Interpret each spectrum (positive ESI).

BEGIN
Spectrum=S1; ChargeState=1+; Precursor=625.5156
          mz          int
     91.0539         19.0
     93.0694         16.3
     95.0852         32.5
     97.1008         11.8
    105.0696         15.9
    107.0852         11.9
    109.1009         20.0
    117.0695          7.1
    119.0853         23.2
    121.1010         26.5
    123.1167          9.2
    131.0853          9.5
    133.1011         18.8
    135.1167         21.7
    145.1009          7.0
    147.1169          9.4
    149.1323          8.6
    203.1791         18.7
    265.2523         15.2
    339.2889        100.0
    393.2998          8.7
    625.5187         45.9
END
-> Likely formula C41H70O5 ([M+H-H2O]+, ion C41H69O4+). tR 46.1 min.
Assigned peaks: m/z 91.0539 C7H7+ | m/z 93.0694 C7H9+ | m/z 95.0852 C7H11+ | m/z 97.1008 C7H13+ | m/z 105.0696 C8H9+ | m/z 107.0852 C8H11+ | m/z 109.1009 C8H13+ | m/z 117.0695 C9H9+ | m/z 119.0853 C9H11+ | m/z 121.1010 C9H13+ | m/z 123.1167 C9H15+ | m/z 131.0853 C10H11+ | m/z 133.1011 C10H13+ | m/z 135.1167 C10H15+ | m/z 145.1009 C11H13+ | m/z 147.1169 C11H15+ | m/z 149.1323 C11H17+ | m/z 203.1791 C15H23+ | m/z 265.2523 C18H33O+ | m/z 339.2889 C21H39O3+ | m/z 393.2998 C24H41O4+ | m/z 625.5187 precursor

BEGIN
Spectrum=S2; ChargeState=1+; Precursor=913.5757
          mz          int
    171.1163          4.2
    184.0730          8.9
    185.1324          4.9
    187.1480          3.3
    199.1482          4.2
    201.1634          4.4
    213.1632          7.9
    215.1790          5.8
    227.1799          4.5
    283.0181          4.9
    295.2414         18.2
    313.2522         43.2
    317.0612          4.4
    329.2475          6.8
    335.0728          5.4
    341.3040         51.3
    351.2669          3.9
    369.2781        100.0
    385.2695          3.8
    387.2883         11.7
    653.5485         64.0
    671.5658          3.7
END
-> Likely formula C49H85O13P ([M+H]+, ion C49H86O13P+). tR 50.6 min.
Assigned peaks: m/z 171.1163 C13H15+ | m/z 185.1324 C14H17+ | m/z 199.1482 C15H19+ | m/z 201.1634 C15H21+ | m/z 213.1632 C16H21+ | m/z 215.1790 C16H23+ | m/z 227.1799 C17H23+ | m/z 295.2414 C22H31+ | m/z 313.2522 C22H33O+ | m/z 329.2475 C22H33O2+ | m/z 335.0728 C9H20O11P+ | m/z 341.3040 C21H41O3+ | m/z 369.2781 C25H37O2+ | m/z 387.2883 C25H39O3+

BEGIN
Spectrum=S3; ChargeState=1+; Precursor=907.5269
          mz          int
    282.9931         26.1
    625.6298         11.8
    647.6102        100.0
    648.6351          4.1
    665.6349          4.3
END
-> Lipid PI 38:5 (C47H81O13P, [M+Na]+); chains and positions are not fixed. This ion alone may not settle the call. tR 45.3 min.

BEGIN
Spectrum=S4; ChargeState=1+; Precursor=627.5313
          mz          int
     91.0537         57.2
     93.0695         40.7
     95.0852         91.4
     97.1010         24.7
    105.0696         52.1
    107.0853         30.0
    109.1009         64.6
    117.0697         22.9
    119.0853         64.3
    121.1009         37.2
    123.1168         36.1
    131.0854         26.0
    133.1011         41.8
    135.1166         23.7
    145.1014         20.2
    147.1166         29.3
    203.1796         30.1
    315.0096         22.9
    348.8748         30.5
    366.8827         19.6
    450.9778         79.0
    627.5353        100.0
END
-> Likely formula C41H72O5 ([M+H-H2O]+, ion C41H71O4+). Class: Glycerolipids. tR 48.8 min.
Assigned peaks: m/z 91.0537 C7H7+ | m/z 93.0695 C7H9+ | m/z 95.0852 C7H11+ | m/z 97.1010 C7H13+ | m/z 105.0696 C8H9+ | m/z 107.0853 C8H11+ | m/z 109.1009 C8H13+ | m/z 117.0697 C9H9+ | m/z 119.0853 C9H11+ | m/z 121.1009 C9H13+ | m/z 123.1168 C9H15+ | m/z 131.0854 C10H11+ | m/z 133.1011 C10H13+ | m/z 135.1166 C10H15+ | m/z 145.1014 C11H13+ | m/z 147.1166 C11H15+ | m/z 203.1796 C15H23+ | m/z 627.5353 precursor

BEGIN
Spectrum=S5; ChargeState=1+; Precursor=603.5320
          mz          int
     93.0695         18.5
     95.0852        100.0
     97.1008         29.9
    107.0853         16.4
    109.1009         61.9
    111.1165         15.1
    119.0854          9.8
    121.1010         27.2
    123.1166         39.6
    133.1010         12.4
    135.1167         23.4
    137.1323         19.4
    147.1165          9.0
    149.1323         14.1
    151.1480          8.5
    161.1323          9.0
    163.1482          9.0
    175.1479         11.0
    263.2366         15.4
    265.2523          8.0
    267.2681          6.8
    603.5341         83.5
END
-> Likely formula C39H72O5 ([M+H-H2O]+, ion C39H71O4+). tR 50.2 min.
Assigned peaks: m/z 93.0695 C7H9+ | m/z 95.0852 C7H11+ | m/z 97.1008 C7H13+ | m/z 107.0853 C8H11+ | m/z 109.1009 C8H13+ | m/z 111.1165 C8H15+ | m/z 119.0854 C9H11+ | m/z 121.1010 C9H13+ | m/z 123.1166 C9H15+ | m/z 133.1010 C10H13+ | m/z 135.1167 C10H15+ | m/z 137.1323 C10H17+ | m/z 147.1165 C11H15+ | m/z 149.1323 C11H17+ | m/z 151.1480 C11H19+ | m/z 161.1323 C12H17+ | m/z 163.1482 C12H19+ | m/z 175.1479 C13H19+ | m/z 263.2366 C18H31O+ | m/z 265.2523 C18H33O+ | m/z 267.2681 C18H35O+ | m/z 603.5341 precursor

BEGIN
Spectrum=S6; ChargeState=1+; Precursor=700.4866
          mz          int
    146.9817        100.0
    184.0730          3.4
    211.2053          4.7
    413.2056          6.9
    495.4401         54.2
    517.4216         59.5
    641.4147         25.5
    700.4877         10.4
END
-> C36H72NO8P, [M+Na]+: PC 28:0 or an isomer (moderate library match). Belongs to phosphatidylcholine. tR 45.1 min.
Assigned peaks: m/z 146.9817 C2H5NaO4P+ | m/z 211.2053 C14H27O+ | m/z 413.2056 C19H35NaO6P+ | m/z 495.4401 C31H59O4+ | m/z 517.4216 C31H58NaO4+ (loss of C5H14NO4P) | m/z 641.4147 C33H63NaO8P+ (loss of C3H9N) | m/z 700.4877 precursor

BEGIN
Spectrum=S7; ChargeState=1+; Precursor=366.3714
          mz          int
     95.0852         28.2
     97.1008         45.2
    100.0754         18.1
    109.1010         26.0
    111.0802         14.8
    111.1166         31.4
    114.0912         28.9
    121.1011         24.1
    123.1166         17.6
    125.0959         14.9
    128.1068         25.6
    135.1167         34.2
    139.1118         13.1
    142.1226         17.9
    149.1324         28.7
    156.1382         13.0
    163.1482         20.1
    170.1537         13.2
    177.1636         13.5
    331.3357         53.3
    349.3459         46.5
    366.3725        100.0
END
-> Likely formula C24H47NO ([M+H]+, ion C24H48NO+). Class: Fatty Acyls. tR 46.6 min.
Assigned peaks: m/z 95.0852 C7H11+ | m/z 97.1008 C7H13+ | m/z 100.0754 C5H10NO+ | m/z 109.1010 C8H13+ | m/z 111.0802 C7H11O+ | m/z 111.1166 C8H15+ | m/z 114.0912 C6H12NO+ | m/z 121.1011 C9H13+ | m/z 123.1166 C9H15+ | m/z 125.0959 C8H13O+ | m/z 128.1068 C7H14NO+ | m/z 135.1167 C10H15+ | m/z 139.1118 C9H15O+ | m/z 142.1226 C8H16NO+ | m/z 149.1324 C11H17+ | m/z 156.1382 C9H18NO+ | m/z 163.1482 C12H19+ | m/z 170.1537 C10H20NO+ (loss of C14H28) | m/z 177.1636 C13H21+ (loss of C11H27NO) | m/z 331.3357 C24H43+ (loss of H2O + NH3) | m/z 349.3459 C24H45O+ (loss of NH3) | m/z 366.3725 precursor

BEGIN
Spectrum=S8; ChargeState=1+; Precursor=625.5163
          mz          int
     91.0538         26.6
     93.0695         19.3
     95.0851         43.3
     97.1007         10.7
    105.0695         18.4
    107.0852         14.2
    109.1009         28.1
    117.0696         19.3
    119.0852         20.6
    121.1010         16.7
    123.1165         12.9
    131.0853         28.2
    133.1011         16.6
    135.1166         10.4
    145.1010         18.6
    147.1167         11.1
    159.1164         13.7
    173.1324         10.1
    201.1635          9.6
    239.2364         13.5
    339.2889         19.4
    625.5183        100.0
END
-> Likely formula C41H70O5 ([M+H-H2O]+, ion C41H69O4+). Class: Glycerolipids. tR 45.1 min.
Assigned peaks: m/z 91.0538 C7H7+ | m/z 93.0695 C7H9+ | m/z 95.0851 C7H11+ | m/z 97.1007 C7H13+ | m/z 105.0695 C8H9+ | m/z 107.0852 C8H11+ | m/z 109.1009 C8H13+ | m/z 117.0696 C9H9+ | m/z 119.0852 C9H11+ | m/z 121.1010 C9H13+ | m/z 123.1165 C9H15+ | m/z 131.0853 C10H11+ | m/z 133.1011 C10H13+ | m/z 135.1166 C10H15+ | m/z 145.1010 C11H13+ | m/z 147.1167 C11H15+ | m/z 159.1164 C12H15+ | m/z 173.1324 C13H17+ | m/z 201.1635 C15H21+ | m/z 239.2364 C16H31O+ | m/z 339.2889 C21H39O3+ | m/z 625.5183 precursor

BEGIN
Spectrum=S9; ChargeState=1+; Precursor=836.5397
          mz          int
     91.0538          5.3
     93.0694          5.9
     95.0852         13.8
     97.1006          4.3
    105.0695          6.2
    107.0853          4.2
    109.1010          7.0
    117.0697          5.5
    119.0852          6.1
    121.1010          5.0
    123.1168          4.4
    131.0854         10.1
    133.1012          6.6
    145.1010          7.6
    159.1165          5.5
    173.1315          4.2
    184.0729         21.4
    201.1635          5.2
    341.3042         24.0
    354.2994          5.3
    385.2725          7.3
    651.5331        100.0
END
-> PS 40:6, C46H78NO10P, [M+H]+; phosphatidylserine by its class-specific fragments. Sum composition; the individual chains are not resolved. tR 50.5 min.
Assigned peaks: m/z 91.0538 C7H7+ | m/z 93.0694 C7H9+ | m/z 95.0852 C7H11+ | m/z 97.1006 C7H13+ | m/z 105.0695 C8H9+ | m/z 107.0853 C8H11+ | m/z 109.1010 C8H13+ | m/z 117.0697 C9H9+ | m/z 119.0852 C9H11+ | m/z 121.1010 C9H13+ | m/z 123.1168 C9H15+ | m/z 131.0854 C10H11+ | m/z 133.1012 C10H13+ | m/z 145.1010 C11H13+ | m/z 159.1165 C12H15+ | m/z 173.1315 C13H17+ | m/z 201.1635 C15H21+ | m/z 341.3042 C21H41O3+ | m/z 354.2994 C21H40NO3+

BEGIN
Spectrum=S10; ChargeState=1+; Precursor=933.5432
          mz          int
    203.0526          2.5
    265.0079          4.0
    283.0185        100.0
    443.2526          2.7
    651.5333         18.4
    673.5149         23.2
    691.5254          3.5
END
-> Lipid PI 40:6 (C49H83O13P, [M+Na]+); chains and positions are not fixed. tR 49.4 min.
Assigned peaks: m/z 265.0079 C6H11NaO8P+ | m/z 283.0185 C6H13NaO9P+

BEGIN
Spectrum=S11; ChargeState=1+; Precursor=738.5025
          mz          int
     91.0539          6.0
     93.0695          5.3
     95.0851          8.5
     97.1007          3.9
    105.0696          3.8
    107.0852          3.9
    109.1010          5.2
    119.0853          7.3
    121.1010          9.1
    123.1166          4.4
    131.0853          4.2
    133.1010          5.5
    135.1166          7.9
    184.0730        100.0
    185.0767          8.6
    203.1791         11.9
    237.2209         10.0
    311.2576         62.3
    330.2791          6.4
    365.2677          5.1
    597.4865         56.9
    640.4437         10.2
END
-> The ion is C41H73NO8P+. Class: Glycerophospholipids. tR 50.0 min.
Assigned peaks: m/z 91.0539 C7H7+ | m/z 93.0695 C7H9+ | m/z 95.0851 C7H11+ | m/z 109.1010 C8H13+ | m/z 119.0853 C9H11+ | m/z 121.1010 C9H13+ | m/z 123.1166 C9H15+ | m/z 131.0853 C10H11+ | m/z 133.1010 C10H13+ | m/z 135.1166 C10H15+ | m/z 184.0730 C5H15NO4P+ | m/z 203.1791 C15H23+ | m/z 237.2209 C16H29O+ | m/z 311.2576 C19H35O3+ | m/z 330.2791 C22H36NO+ | m/z 365.2677 C22H37O4+ | m/z 597.4865 C39H65O4+ (loss of C2H8NO4P) | m/z 640.4437 C36H65O7P+•

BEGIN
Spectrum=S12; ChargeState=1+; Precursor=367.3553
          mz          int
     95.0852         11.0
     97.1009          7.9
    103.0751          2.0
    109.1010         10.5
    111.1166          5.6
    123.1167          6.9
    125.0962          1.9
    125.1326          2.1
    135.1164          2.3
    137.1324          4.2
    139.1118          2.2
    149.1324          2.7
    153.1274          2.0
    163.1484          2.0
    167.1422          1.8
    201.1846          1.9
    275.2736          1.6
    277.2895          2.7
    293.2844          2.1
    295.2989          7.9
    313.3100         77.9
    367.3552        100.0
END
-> The ion is C24H47O2+. Class: Fatty Acyls. tR 49.2 min.
Assigned peaks: m/z 95.0852 C7H11+ | m/z 97.1009 C7H13+ | m/z 109.1010 C8H13+ | m/z 111.1166 C8H15+ | m/z 123.1167 C9H15+ | m/z 137.1324 C10H17+ | m/z 295.2989 C20H39O+ (loss of C4H8O) | m/z 313.3100 C20H41O2+ (loss of C4H6) | m/z 367.3552 precursor

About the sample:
Organism or sample type: Homo sapiens
Acquired on: LTQ Orbitrap Velos
Study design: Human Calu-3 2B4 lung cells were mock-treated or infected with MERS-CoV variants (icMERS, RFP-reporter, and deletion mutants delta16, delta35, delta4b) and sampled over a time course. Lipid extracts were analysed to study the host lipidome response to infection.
Time: 7 hours
Method: lipidomics, positive mode
Treatment: icMERS-CoV infection
Material: Calu-3 2B4 cells
Title: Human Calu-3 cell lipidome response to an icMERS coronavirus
